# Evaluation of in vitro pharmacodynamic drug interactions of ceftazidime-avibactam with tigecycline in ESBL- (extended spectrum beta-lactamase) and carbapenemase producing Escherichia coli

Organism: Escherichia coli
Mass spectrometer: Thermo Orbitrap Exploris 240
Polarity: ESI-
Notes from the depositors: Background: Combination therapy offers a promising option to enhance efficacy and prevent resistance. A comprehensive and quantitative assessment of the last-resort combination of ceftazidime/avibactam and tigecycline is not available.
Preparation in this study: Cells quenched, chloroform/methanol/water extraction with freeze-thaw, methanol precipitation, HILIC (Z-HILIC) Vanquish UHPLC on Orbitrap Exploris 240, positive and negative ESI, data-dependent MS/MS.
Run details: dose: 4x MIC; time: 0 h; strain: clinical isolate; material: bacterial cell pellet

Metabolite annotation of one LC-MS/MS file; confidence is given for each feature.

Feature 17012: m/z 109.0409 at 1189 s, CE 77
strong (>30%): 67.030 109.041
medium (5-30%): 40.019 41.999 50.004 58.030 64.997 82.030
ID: Ion C5H5N2O-, likely [M-H]- of C5H6N2O; structure open.
Peaks: 40.019: C2H2N- (C3H3NO lost); 41.999: CNO- (C4H5N lost); 50.004: C3N- (C2H5NO lost); 67.030: C3H3N2- (C2H2O lost); 82.030: C4H4NO- (HCN lost); 109.041: C5H5N2O- precursor
Ranked candidates for C5H6N2O [M-H]-: N-[(Z)-2-cyanoethenyl]acetamide, CC(=O)NC=CC#N, p=0.30; N-(1-cyanoethenyl)acetamide, C=C(C#N)NC(C)=O, p=0.08; other, p=0.62

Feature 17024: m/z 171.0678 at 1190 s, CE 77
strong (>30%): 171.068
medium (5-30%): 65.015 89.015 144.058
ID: Ion C9H7N4-, likely [M-H]- of C9H8N4; structure open.
Peaks: 65.015: C3HN2- (C6H6N2 lost); 144.058: C8H6N3- (HCN lost); 171.068: C9H7N4- precursor
Ranked candidates for C9H8N4 [M-H]-: 2-ethylpropane-1,1,3,3-tetracarbonitrile, CCC(C(C#N)C#N)C(C#N)C#N, p=0.21; 2,2-dimethylpropane-1,1,3,3-tetracarbonitrile, CC(C)(C(C#N)C#N)C(C#N)C#N, p=0.21; 2-amino-4,6-dimethylpyridine-3,5-dicarbonitrile, Cc1nc(N)c(C#N)c(C)c1C#N, p=0.09; 4-amino-2-methylpenta-1,3-diene-1,1,3-tricarbonitrile, CC(N)=C(C#N)C(C)=C(C#N)C#N, p=0.03; other, p=0.46

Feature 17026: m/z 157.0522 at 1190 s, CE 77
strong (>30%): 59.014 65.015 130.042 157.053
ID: Ion C8H5N4-, likely [M-H]- of C8H6N4; structure open.
Peaks: 65.015: C3HN2- (C5H4N2 lost); 130.042: C7H4N3- (HCN lost); 157.053: C8H5N4- precursor
Ranked candidates for C8H6N4 [M-H]-: [3-(cyanoamino)phenyl]cyanamide, N#CNc1cccc(NC#N)c1, p=0.06; [2-(cyanoamino)phenyl]cyanamide, N#CNc1ccccc1NC#N, p=0.06; quinoxaline-2,3-diimine, N=C1N=c2ccccc2=NC1=N, p=0.05; [4-(cyanoamino)phenyl]cyanamide, N#CNc1ccc(NC#N)cc1, p=0.04; other, p=0.79

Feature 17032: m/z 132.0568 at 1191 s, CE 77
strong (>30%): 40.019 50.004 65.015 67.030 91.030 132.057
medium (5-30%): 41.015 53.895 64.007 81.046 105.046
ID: Ion formula C7H6N3-; adduct and structure open.
Peaks: 40.019: C2H2N- (C5H4N2 lost); 50.004: C3N- (C4H6N2 lost); 64.007: C3N2-•; 65.015: C3HN2- (C4H5N lost); 67.030: C3H3N2- (C4H3N lost); 91.030: C5H3N2- (C2H3N lost); 105.046: C6H5N2- (HCN lost); 132.057: C7H6N3- precursor

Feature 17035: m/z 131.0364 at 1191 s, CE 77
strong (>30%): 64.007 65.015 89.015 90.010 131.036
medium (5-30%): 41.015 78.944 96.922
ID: Ion formula C6H3N4-; adduct and structure open. Likely class: Organonitrogen compounds.
Peaks: 64.007: C3N2-•; 65.015: C3HN2- (C3H2N2 lost); 90.010: C4N3- (C2H3N lost); 131.036: C6H3N4- precursor

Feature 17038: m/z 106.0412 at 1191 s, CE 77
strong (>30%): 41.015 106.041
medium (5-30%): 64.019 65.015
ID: Ion formula C5H4N3-; adduct and structure open.
Peaks: 64.019: C4H2N- (CH2N2 lost); 65.015: C3HN2- (C2H3N lost); 106.041: C5H4N3- precursor

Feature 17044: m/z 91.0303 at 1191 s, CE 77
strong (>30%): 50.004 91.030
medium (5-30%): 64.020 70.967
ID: Ion C5H3N2-, likely [M-H]- of C5H4N2; structure open.
Peaks: 50.004: C3N- (C2H3N lost); 64.020: C4H2N- (HCN lost); 91.030: C5H3N2- precursor
Ranked candidates for C5H4N2 [M-H]-: Pyrrole-2-carbonitrile, N#Cc1ccc[nH]1, p=0.11; 1H-pyrrole-3-carbonitrile, N#Cc1cc[nH]c1, p=0.06; other, p=0.83

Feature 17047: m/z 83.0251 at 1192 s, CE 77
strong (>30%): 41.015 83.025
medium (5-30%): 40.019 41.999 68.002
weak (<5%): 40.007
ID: Ion formula C3H3N2O-; adduct and structure open.
Peaks: 40.019: C2H2N- (HNCO lost); 41.999: CNO- (C2H3N lost); 68.002: C2N2O-•; 83.025: C3H3N2O- precursor

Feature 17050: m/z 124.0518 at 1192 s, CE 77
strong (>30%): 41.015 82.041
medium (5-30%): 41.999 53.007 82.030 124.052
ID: Ion C5H6N3O-, likely [M-H]- of C5H7N3O; structure open.
Peaks: 41.999: CNO- (C4H6N2 lost); 82.030: C4H4NO- (CH2N2 lost); 82.041: C3H4N3- (C2H2O lost); 124.052: C5H6N3O- precursor
Ranked candidates for C5H7N3O [M-H]-: CC1=NC(=N)NC(=O)C1 (in silico), p=0.06; 6-amino-2-imino-3H-pyridin-4-ol, N=C1CC(O)=CC(N)=N1, p=0.04; other, p=0.90

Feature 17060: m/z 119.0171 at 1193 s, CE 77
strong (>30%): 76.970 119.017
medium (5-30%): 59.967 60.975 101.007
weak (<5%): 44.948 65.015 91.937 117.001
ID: Tentative composition C4H7O2S-. Likely class: Sulfonyls.
Peaks: 60.975: CHOS- (C3H6O lost); 76.970: CHO2S- (C3H6 lost); 101.007: C4H5OS- (H2O lost); 119.017: C4H7O2S- precursor

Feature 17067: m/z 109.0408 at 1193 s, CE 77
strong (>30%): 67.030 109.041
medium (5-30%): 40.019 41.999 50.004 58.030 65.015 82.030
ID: Ion C5H5N2O-, likely [M-H]- of C5H6N2O; structure open.
Peaks: 40.019: C2H2N- (C3H3NO lost); 41.999: CNO- (C4H5N lost); 50.004: C3N- (C2H5NO lost); 65.015: C3HN2- (C2H4O lost); 67.030: C3H3N2- (C2H2O lost); 82.030: C4H4NO- (HCN lost); 109.041: C5H5N2O- precursor
Ranked candidates for C5H6N2O [M-H]-: N-[(Z)-2-cyanoethenyl]acetamide, CC(=O)NC=CC#N, p=0.30; N-(1-cyanoethenyl)acetamide, C=C(C#N)NC(C)=O, p=0.08; other, p=0.62

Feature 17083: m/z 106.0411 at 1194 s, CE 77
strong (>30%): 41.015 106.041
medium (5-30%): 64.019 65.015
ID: Ion formula C5H4N3-; adduct and structure open.
Peaks: 64.019: C4H2N- (CH2N2 lost); 65.015: C3HN2- (C2H3N lost); 106.041: C5H4N3- precursor

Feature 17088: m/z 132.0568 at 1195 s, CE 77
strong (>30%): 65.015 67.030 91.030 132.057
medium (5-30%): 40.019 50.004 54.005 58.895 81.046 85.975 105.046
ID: Ion formula C7H6N3-; adduct and structure open.
Peaks: 40.019: C2H2N- (C5H4N2 lost); 50.004: C3N- (C4H6N2 lost); 65.015: C3HN2- (C4H5N lost); 67.030: C3H3N2- (C4H3N lost); 91.030: C5H3N2- (C2H3N lost); 105.046: C6H5N2- (HCN lost); 132.057: C7H6N3- precursor

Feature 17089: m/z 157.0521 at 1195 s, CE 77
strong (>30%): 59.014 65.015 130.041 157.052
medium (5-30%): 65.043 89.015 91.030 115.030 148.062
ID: Ion C8H5N4-, likely [M-H]- of C8H6N4; structure open.
Peaks: 65.015: C3HN2- (C5H4N2 lost); 91.030: C5H3N2- (C3H2N2 lost); 130.041: C7H4N3- (HCN lost); 157.052: C8H5N4- precursor
Ranked candidates for C8H6N4 [M-H]-: [3-(cyanoamino)phenyl]cyanamide, N#CNc1cccc(NC#N)c1, p=0.06; [2-(cyanoamino)phenyl]cyanamide, N#CNc1ccccc1NC#N, p=0.06; quinoxaline-2,3-diimine, N=C1N=c2ccccc2=NC1=N, p=0.05; [4-(cyanoamino)phenyl]cyanamide, N#CNc1ccc(NC#N)cc1, p=0.04; other, p=0.79

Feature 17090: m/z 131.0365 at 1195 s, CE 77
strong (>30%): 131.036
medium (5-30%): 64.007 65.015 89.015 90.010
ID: Ion formula C6H3N4-; adduct and structure open. Likely class: Organonitrogen compounds.
Peaks: 64.007: C3N2-•; 65.015: C3HN2- (C3H2N2 lost); 90.010: C4N3- (C2H3N lost); 131.036: C6H3N4- precursor

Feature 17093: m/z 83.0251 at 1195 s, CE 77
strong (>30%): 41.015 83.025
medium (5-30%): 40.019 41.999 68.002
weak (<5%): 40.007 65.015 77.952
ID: Ion formula C3H3N2O-; adduct and structure open.
Peaks: 40.019: C2H2N- (HNCO lost); 41.999: CNO- (C2H3N lost); 65.015: C3HN2- (H2O lost); 68.002: C2N2O-•; 83.025: C3H3N2O- precursor

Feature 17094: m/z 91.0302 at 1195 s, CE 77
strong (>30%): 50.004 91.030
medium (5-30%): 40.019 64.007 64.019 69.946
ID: Ion formula C5H3N2-; adduct and structure open.
Peaks: 50.004: C3N- (C2H3N lost); 64.007: C3N2-•; 64.019: C4H2N- (HCN lost); 91.030: C5H3N2- precursor

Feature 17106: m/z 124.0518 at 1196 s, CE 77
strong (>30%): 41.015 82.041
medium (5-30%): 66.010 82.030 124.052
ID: Ion formula C5H6N3O-; adduct and structure open.
Peaks: 82.030: C4H4NO- (CH2N2 lost); 82.041: C3H4N3- (C2H2O lost); 124.052: C5H6N3O- precursor

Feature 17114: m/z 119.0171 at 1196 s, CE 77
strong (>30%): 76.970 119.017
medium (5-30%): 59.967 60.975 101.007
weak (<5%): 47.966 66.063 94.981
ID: Tentative composition C4H7O2S-. Likely class: Sulfonyls.
Peaks: 60.975: CHOS- (C3H6O lost); 76.970: CHO2S- (C3H6 lost); 101.007: C4H5OS- (H2O lost); 119.017: C4H7O2S- precursor

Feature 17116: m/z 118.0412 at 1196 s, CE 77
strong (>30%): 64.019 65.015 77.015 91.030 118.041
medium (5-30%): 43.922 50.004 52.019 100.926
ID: Ion C6H4N3-, likely [M-H]- of C6H5N3; structure open.
Peaks: 50.004: C3N- (C3H4N2 lost); 52.019: C3H2N- (C3H2N2 lost); 64.019: C4H2N- (C2H2N2 lost); 65.015: C3HN2- (C3H3N lost); 77.015: C4HN2- (C2H3N lost); 91.030: C5H3N2- (HCN lost); 118.041: C6H4N3- precursor
Ranked candidates for C6H5N3 [M-H]-: 5H-pyrrolo[2,3-b]pyrazine, c1cnc2[nH]ccc2n1, p=0.07; propane-1,1,3-tricarbonitrile, N#CCCC(C#N)C#N, p=0.05; Pyrazolopyrimidine, c1cnc2ccnn2c1, p=0.03; other, p=0.85

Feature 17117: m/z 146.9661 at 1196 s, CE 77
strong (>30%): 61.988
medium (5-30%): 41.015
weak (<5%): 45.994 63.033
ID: No confident match or formula.

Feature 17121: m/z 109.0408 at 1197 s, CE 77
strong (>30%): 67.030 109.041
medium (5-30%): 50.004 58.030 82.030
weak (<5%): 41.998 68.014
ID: Ion C5H5N2O-, likely [M-H]- of C5H6N2O; structure open.
Peaks: 41.998: CNO- (C4H5N lost); 50.004: C3N- (C2H5NO lost); 67.030: C3H3N2- (C2H2O lost); 68.014: C3H2NO- (C2H3N lost); 82.030: C4H4NO- (HCN lost); 109.041: C5H5N2O- precursor
Ranked candidates for C5H6N2O [M-H]-: N-[(Z)-2-cyanoethenyl]acetamide, CC(=O)NC=CC#N, p=0.31; N-(1-cyanoethenyl)acetamide, C=C(C#N)NC(C)=O, p=0.12; 1-Acetylimidazole, CC(=O)n1ccnc1, p=0.04; other, p=0.53

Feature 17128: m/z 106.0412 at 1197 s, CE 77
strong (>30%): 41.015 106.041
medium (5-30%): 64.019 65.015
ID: Ion C5H4N3-, likely [M-H]- of C5H5N3; structure open.
Peaks: 64.019: C4H2N- (CH2N2 lost); 65.015: C3HN2- (C2H3N lost); 106.041: C5H4N3- precursor
Ranked candidates for C5H5N3 [M-H]-: 5-ethynyl-1H-imidazol-2-amine, C#Cc1cnc(N)[nH]1, p=0.10; CC(CC#N)=NC#N (in silico), p=0.04; other, p=0.86

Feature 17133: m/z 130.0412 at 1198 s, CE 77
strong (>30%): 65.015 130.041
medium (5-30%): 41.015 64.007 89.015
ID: Ion C7H4N3-, likely [M-H]- of C7H5N3; structure open.
Peaks: 64.007: C3N2-•; 65.015: C3HN2- (C4H3N lost); 130.041: C7H4N3- precursor
Ranked candidates for C7H5N3 [M-H]-: (4-iminocyclohexa-2,5-dien-1-ylidene)cyanamide, N#CN=C1C=CC(=N)C=C1, p=0.05; 2-methylprop-1-ene-1,1,3-tricarbonitrile, CC(CC#N)=C(C#N)C#N, p=0.05; Cc1[nH]c(C#N)cc1C#N (in silico), p=0.04; other, p=0.86

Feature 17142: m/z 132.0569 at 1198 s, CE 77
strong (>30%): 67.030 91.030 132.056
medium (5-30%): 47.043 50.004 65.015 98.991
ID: Ion C7H6N3-, likely [M-H]- of C7H7N3; structure open.
Peaks: 50.004: C3N- (C4H6N2 lost); 65.015: C3HN2- (C4H5N lost); 67.030: C3H3N2- (C4H3N lost); 91.030: C5H3N2- (C2H3N lost); 132.056: C7H6N3- precursor

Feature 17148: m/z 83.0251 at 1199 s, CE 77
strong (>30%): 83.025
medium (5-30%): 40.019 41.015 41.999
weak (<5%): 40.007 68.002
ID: Ion C3H3N2O-, likely [M-H]- of C3H4N2O; structure open.
Peaks: 40.019: C2H2N- (HNCO lost); 41.999: CNO- (C2H3N lost); 68.002: C2N2O-•; 83.025: C3H3N2O- precursor
Ranked candidates for C3H4N2O [M-H]-: N-cyanoacetamide, CC(=O)NC#N, p=0.31; other, p=0.69

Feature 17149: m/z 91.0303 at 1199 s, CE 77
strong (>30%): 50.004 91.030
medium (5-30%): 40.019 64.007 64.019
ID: Ion formula C5H3N2-; adduct and structure open.
Peaks: 50.004: C3N- (C2H3N lost); 64.007: C3N2-•; 64.019: C4H2N- (HCN lost); 91.030: C5H3N2- precursor

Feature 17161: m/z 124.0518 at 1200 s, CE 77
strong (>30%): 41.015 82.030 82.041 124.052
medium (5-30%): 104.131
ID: Ion formula C5H6N3O-; adduct and structure open.
Peaks: 82.030: C4H4NO- (CH2N2 lost); 82.041: C3H4N3- (C2H2O lost); 124.052: C5H6N3O- precursor
